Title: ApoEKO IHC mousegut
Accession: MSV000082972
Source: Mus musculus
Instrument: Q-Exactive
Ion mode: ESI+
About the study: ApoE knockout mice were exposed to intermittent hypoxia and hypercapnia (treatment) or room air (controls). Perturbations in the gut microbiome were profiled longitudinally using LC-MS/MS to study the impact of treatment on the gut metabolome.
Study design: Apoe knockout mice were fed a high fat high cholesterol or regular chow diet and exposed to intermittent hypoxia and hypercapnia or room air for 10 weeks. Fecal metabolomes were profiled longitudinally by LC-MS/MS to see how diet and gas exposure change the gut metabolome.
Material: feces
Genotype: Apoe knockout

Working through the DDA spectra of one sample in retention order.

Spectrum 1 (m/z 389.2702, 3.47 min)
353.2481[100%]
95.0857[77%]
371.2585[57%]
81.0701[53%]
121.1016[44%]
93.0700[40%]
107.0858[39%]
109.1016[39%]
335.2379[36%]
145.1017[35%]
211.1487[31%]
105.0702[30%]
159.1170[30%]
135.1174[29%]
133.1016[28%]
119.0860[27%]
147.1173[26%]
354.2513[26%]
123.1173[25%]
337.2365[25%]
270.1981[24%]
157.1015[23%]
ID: Level 3: related to the [M+H]+ ion of Alfaxalone, CC(=O)C1CCC2C3CCC4CC(O)CCC4(C)C3C(=O)CC12C, with +C3H4O (+56.0262 Da). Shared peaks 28, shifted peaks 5. So [M+H]+ of C24H36O4. Treat the relationship as a lead only.
Peaks: 371.2585: C24H35O3+ (loss of H2O); 353.2481: C24H33O2+ (loss of 2 H2O); 335.2379: C24H31O+ (loss of 3 H2O); 211.1487: C16H19+; 159.1170: C12H15+; 157.1015: C12H13+; 147.1173: C11H15+; 145.1017: C11H13+; 135.1174: C10H15+; 133.1016: C10H13+; 121.1016: C9H13+; 119.0860: C9H11+; 109.1016: C8H13+; 107.0858: C8H11+; 105.0702: C8H9+; 95.0857: C7H11+; 93.0700: C7H9+; 81.0701: C6H9+

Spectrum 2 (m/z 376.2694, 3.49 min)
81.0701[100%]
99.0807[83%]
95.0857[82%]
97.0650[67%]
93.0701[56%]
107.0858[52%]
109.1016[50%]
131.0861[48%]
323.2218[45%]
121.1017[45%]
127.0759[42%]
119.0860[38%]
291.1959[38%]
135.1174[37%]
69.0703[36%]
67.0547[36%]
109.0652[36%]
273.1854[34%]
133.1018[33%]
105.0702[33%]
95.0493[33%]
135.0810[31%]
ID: Ion C19H38NO6+, likely [M+NH4]+ of C19H34O6; structure open.
Peaks: 323.2218: C19H31O4+ (loss of 2 H2O + NH3); 291.1959: C18H27O3+ (loss of CH11NO3); 273.1854: C18H25O2+; 135.1174: C10H15+; 135.0810: C9H11O+; 133.1018: C10H13+; 131.0861: C10H11+; 127.0759: C7H11O2+; 121.1017: C9H13+; 119.0860: C9H11+; 109.1016: C8H13+; 109.0652: C7H9O+; 107.0858: C8H11+; 105.0702: C8H9+; 99.0807: C6H11O+; 97.0650: C6H9O+; 95.0857: C7H11+; 95.0493: C6H7O+; 93.0701: C7H9+; 81.0701: C6H9+; 69.0703: C5H9+; 67.0547: C5H7+

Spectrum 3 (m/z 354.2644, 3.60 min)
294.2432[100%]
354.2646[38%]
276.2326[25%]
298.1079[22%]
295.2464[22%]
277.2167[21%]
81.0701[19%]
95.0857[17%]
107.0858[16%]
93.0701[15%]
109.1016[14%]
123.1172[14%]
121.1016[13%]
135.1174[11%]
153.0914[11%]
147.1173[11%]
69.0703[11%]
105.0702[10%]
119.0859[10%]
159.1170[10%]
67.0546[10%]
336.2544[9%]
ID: Composition C20H36NO4+; not identified further.
Peaks: 354.2646: C20H36NO4+ precursor; 336.2544: C20H34NO3+ (loss of H2O); 294.2432: C18H32NO2+ (loss of C2H4O2); 277.2167: C18H29O2+ (loss of C2H7NO2); 276.2326: C18H30NO+ (loss of C2H6O3); 159.1170: C12H15+; 153.0914: C9H13O2+; 147.1173: C11H15+; 135.1174: C10H15+; 123.1172: C9H15+; 121.1016: C9H13+; 119.0859: C9H11+; 109.1016: C8H13+; 107.0858: C8H11+; 105.0702: C8H9+; 95.0857: C7H11+; 93.0701: C7H9+; 81.0701: C6H9+; 69.0703: C5H9+; 67.0546: C5H7+

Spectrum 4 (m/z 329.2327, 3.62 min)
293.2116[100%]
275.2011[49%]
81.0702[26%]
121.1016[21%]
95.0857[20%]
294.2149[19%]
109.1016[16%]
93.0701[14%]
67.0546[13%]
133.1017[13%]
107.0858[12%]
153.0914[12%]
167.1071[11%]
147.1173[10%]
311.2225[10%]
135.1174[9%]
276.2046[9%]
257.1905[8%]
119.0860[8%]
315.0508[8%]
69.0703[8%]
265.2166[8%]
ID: Composition C18H33O5+; not identified further. Class: Fatty Acyls.
Peaks: 311.2225: C18H31O4+ (loss of H2O); 293.2116: C18H29O3+ (loss of 2 H2O); 275.2011: C18H27O2+ (loss of 3 H2O); 265.2166: C17H29O2+ (loss of CH2O2 + H2O); 257.1905: C18H25O+ (loss of H8O4); 167.1071: C10H15O2+; 153.0914: C9H13O2+; 147.1173: C11H15+; 135.1174: C10H15+; 133.1017: C10H13+; 121.1016: C9H13+; 119.0860: C9H11+; 109.1016: C8H13+; 107.0858: C8H11+; 95.0857: C7H11+; 93.0701: C7H9+; 81.0702: C6H9+; 69.0703: C5H9+; 67.0546: C5H7+

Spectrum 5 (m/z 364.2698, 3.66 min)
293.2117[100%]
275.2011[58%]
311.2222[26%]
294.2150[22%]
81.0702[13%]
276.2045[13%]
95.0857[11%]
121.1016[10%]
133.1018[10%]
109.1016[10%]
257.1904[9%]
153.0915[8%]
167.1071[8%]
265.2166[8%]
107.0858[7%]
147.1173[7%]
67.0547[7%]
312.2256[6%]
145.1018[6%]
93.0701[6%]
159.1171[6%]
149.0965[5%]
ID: Ion C18H38NO6+, likely [M+NH4]+ of C18H34O6; structure open. Class: Fatty Acyls.
Peaks: 311.2222: C18H31O4+ (loss of 2 H2O + NH3); 293.2117: C18H29O3+ (loss of H9NO3); 275.2011: C18H27O2+ (loss of H11NO4); 265.2166: C17H29O2+ (loss of CH9NO4); 167.1071: C10H15O2+; 159.1171: C12H15+; 153.0915: C9H13O2+; 149.0965: C10H13O+; 147.1173: C11H15+; 145.1018: C11H13+; 133.1018: C10H13+; 121.1016: C9H13+; 109.1016: C8H13+; 107.0858: C8H11+; 95.0857: C7H11+; 93.0701: C7H9+; 81.0702: C6H9+; 67.0547: C5H7+
Structure candidates for C18H34O6 [M+NH4]+, most likely first: 0.46 Phloionic acid, O=C(O)CCCCCCCC(O)C(O)CCCCCCCC(=O)O; 0.54 other

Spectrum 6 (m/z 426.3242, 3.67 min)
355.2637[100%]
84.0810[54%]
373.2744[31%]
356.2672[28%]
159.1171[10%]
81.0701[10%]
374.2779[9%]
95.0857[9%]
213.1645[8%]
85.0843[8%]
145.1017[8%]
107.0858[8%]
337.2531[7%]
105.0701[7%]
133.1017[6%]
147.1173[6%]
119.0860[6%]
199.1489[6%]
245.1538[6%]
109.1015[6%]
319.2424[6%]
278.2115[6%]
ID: Composition C24H44NO5+; not identified further. Class: Steroids and steroid derivatives.
Peaks: 373.2744: C24H37O3+ (loss of 2 H2O + NH3); 355.2637: C24H35O2+ (loss of H9NO3); 337.2531: C24H33O+ (loss of H11NO4); 278.2115: C17H28NO2+; 213.1645: C16H21+; 199.1489: C15H19+; 159.1171: C12H15+; 147.1173: C11H15+; 145.1017: C11H13+; 133.1017: C10H13+; 119.0860: C9H11+; 109.1015: C8H13+; 107.0858: C8H11+; 105.0701: C8H9+; 95.0857: C7H11+; 81.0701: C6H9+

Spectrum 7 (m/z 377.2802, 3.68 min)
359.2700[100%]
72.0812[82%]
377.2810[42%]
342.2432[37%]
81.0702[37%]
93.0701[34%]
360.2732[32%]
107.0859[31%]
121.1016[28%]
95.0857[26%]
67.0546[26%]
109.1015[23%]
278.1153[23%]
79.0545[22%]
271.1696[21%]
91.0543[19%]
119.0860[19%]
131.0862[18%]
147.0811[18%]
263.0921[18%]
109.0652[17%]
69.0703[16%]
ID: Ion C22H37N2O3+, likely [M+H]+ of C22H36N2O3; structure open.
Peaks: 377.2810: C22H37N2O3+ precursor; 359.2700: C22H35N2O2+ (loss of H2O); 342.2432: C22H32NO2+ (loss of H2O + NH3); 147.0811: C10H11O+; 131.0862: C10H11+; 121.1016: C9H13+; 119.0860: C9H11+; 109.1015: C8H13+; 109.0652: C7H9O+; 107.0859: C8H11+; 95.0857: C7H11+; 93.0701: C7H9+; 91.0543: C7H7+; 81.0702: C6H9+; 79.0545: C6H7+; 72.0812: C4H10N+; 69.0703: C5H9+; 67.0546: C5H7+

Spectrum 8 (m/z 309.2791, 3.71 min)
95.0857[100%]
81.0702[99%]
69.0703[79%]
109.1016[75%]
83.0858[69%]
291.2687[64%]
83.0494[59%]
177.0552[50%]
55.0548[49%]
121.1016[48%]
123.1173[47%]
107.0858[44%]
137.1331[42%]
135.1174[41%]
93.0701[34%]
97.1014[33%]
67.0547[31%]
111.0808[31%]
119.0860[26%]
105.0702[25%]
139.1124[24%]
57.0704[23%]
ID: Composition C20H37O2+; not identified further.
Peaks: 291.2687: C20H35O+ (loss of H2O); 139.1124: C9H15O+; 137.1331: C10H17+; 135.1174: C10H15+; 123.1173: C9H15+; 121.1016: C9H13+; 119.0860: C9H11+; 111.0808: C7H11O+; 109.1016: C8H13+; 107.0858: C8H11+; 105.0702: C8H9+; 97.1014: C7H13+; 95.0857: C7H11+; 93.0701: C7H9+; 83.0858: C6H11+; 83.0494: C5H7O+; 81.0702: C6H9+; 69.0703: C5H9+; 67.0547: C5H7+; 57.0704: C4H9+; 55.0548: C4H7+

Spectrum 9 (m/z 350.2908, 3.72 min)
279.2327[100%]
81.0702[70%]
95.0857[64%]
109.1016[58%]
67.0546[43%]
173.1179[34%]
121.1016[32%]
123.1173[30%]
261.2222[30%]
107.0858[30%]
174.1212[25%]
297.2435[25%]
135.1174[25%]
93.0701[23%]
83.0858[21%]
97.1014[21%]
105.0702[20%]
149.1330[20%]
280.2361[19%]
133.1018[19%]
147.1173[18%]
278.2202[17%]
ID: Ion C18H40NO5+, likely [M+NH4]+ of C18H36O5; structure open.
Peaks: 297.2435: C18H33O3+ (loss of 2 H2O + NH3); 279.2327: C18H31O2+ (loss of H9NO3); 261.2222: C18H29O+ (loss of H11NO4); 173.1179: C9H17O3+; 149.1330: C11H17+; 147.1173: C11H15+; 135.1174: C10H15+; 133.1018: C10H13+; 123.1173: C9H15+; 121.1016: C9H13+; 109.1016: C8H13+; 107.0858: C8H11+; 105.0702: C8H9+; 97.1014: C7H13+; 95.0857: C7H11+; 93.0701: C7H9+; 83.0858: C6H11+; 81.0702: C6H9+; 67.0546: C5H7+
Structure candidates for C18H36O5 [M+NH4]+, most likely first: 0.19 Isophloionolic acid, O=C(O)CCCCCCCC(O)C(O)CCCCCCCCO; 0.81 other

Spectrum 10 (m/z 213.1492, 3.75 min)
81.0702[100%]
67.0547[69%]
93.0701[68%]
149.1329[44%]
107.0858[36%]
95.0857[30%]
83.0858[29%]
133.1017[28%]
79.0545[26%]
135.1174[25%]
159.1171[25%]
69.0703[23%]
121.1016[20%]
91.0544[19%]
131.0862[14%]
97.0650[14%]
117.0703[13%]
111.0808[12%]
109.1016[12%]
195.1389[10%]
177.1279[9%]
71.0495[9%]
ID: Composition C12H21O3+; not identified further.
Peaks: 195.1389: C12H19O2+ (loss of H2O); 177.1279: C12H17O+ (loss of 2 H2O); 159.1171: C12H15+ (loss of 3 H2O); 149.1329: C11H17+ (loss of CH2O2 + H2O); 135.1174: C10H15+ (loss of C2H6O3); 133.1017: C10H13+ (loss of C2H8O3); 131.0862: C10H11+ (loss of C2H10O3); 121.1016: C9H13+ (loss of C3H8O3); 117.0703: C9H9+ (loss of C3H12O3); 111.0808: C7H11O+; 109.1016: C8H13+; 107.0858: C8H11+; 97.0650: C6H9O+; 95.0857: C7H11+; 93.0701: C7H9+; 91.0544: C7H7+; 83.0858: C6H11+; 81.0702: C6H9+; 79.0545: C6H7+; 71.0495: C4H7O+; 69.0703: C5H9+; 67.0547: C5H7+

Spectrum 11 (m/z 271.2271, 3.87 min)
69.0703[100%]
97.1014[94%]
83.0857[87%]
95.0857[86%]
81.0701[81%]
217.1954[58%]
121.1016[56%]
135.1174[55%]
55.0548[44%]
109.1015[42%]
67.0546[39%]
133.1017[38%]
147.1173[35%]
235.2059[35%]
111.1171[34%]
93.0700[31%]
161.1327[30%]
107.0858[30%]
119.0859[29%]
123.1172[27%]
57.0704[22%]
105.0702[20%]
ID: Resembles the [M+H]+ spectrum of 16-hydroxypalmitic acid (O=C(O)CCCCCCCCCCCCCCCO, m/z 273.2424); the precursor differs by -H2. (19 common, 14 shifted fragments) That gives C16H30O3 ([M+H]+). Most simply two fewer hydrogens (one more ring or double bond), position undetermined. The formula is firmer than the structure.
Peaks: 235.2059: C16H27O+ (loss of 2 H2O); 217.1954: C16H25+ (loss of 3 H2O); 147.1173: C11H15+; 135.1174: C10H15+; 133.1017: C10H13+; 123.1172: C9H15+; 121.1016: C9H13+; 119.0859: C9H11+; 111.1171: C8H15+; 109.1015: C8H13+; 107.0858: C8H11+; 105.0702: C8H9+; 97.1014: C7H13+; 95.0857: C7H11+; 93.0700: C7H9+; 83.0857: C6H11+; 81.0701: C6H9+; 69.0703: C5H9+; 67.0546: C5H7+; 57.0704: C4H9+; 55.0548: C4H7+

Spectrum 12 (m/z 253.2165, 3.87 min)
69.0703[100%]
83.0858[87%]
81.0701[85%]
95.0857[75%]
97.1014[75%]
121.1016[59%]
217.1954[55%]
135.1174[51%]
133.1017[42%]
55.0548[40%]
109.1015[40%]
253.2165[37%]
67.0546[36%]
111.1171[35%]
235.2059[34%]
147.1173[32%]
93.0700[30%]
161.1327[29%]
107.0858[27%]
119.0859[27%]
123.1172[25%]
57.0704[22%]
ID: Composition C16H29O2+; not identified further.
Peaks: 253.2165: C16H29O2+ precursor; 235.2059: C16H27O+ (loss of H2O); 217.1954: C16H25+ (loss of 2 H2O); 135.1174: C10H15+; 133.1017: C10H13+; 123.1172: C9H15+; 121.1016: C9H13+; 119.0859: C9H11+; 111.1171: C8H15+; 109.1015: C8H13+; 107.0858: C8H11+; 97.1014: C7H13+; 95.0857: C7H11+; 93.0700: C7H9+; 83.0858: C6H11+; 81.0701: C6H9+; 69.0703: C5H9+; 67.0546: C5H7+; 57.0704: C4H9+; 55.0548: C4H7+
